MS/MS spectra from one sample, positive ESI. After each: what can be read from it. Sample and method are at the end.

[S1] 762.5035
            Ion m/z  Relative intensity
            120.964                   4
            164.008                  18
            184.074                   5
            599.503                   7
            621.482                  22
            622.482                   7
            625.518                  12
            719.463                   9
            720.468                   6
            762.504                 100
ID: Ion formula C41H74NNaO8P+; adduct and structure open. Class: Glycerophospholipids. Another ion of the same compound would help confirm this. (p = 0.97). Eluted at 13.2 min.
Peaks: 164.008 C2H8NNaO4P+; 621.482 C39H66NaO4+; 625.518 C39H70NaO4+; 719.463 C39H69NaO8P+; 762.504 C41H74NNaO8P+ (precursor)

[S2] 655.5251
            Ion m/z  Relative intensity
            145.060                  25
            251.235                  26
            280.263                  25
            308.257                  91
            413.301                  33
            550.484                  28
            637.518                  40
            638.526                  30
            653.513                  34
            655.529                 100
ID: Likely formula C37H70N2O7 ([M+H]+, ion C37H71N2O7+). Class: Carboxylic acids and derivatives. (p = 0.96). Eluted at 13.2 min.
Peaks: 145.060 C5H9N2O3+; 251.235 C17H31O+; 280.263 C18H34NO+; 308.257 C19H34NO2+; 413.301 C22H41N2O5+; 550.484 C34H64NO4+; 637.518 C37H69N2O6+; 655.529 C37H71N2O7+ (precursor)
Chance of each structure for C37H70N2O7 [M+H]+: CC(C)CCCCCCCCCCCC(=O)OC(CCCCCCCCCCCC(C)C)CC(=O)NCC(=O)NC(CO)C(=O)O (0.30); NAGlySer 15:0/17:0, CCCCCCCCCCCCCCC(=O)OC(CCCCCCCC)CCCCCCCC(=O)NCC(=O)NC(CO)C(=O)O (0.09); none of these (0.61)

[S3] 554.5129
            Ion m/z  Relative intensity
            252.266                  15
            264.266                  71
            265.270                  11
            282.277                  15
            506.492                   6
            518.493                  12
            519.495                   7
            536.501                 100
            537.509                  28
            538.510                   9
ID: [M+H]+ of C34H67NO4. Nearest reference: Cer 34:1;O3; the fit is partial. Eluted at 13.3 min.
Peaks: 252.266 C17H34N+; 282.277 C18H36NO+; 506.492 C33H64NO2+; 518.493 C34H64NO2+; 536.501 C34H66NO3+

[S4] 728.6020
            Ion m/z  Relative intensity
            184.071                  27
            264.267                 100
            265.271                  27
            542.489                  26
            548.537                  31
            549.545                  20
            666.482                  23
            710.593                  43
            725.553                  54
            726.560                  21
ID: Lipid: HexCer 18:1;O2/18:0 (C42H81NO8, [M+H]+). Eluted at 13.4 min.
Peaks: 264.267 C18H34N+; 548.537 C36H70NO2+; 710.593 C42H80NO7+

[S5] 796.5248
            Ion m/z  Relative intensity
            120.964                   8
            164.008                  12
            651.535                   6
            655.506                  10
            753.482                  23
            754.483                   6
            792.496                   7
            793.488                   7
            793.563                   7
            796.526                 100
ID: Ion formula C45H76NNaO7P+; adduct and structure open. Another ion of the same compound would help confirm this. (p = 0.93). Eluted at 13.4 min.
Peaks: 164.008 C2H8NNaO4P+; 753.482 C43H71NaO7P+; 796.526 C45H76NNaO7P+ (precursor)

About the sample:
Source: Mus musculus
MS platform: maXis
Treatment: high-fat diet
Method: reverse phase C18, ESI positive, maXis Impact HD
Antibiotics: none
Strain: C57Bl/6
Material: feces
Health: NASH, obesity
Genotype: wild type
Time: 6 months
Extract: ethanol-water (9:1)
Title: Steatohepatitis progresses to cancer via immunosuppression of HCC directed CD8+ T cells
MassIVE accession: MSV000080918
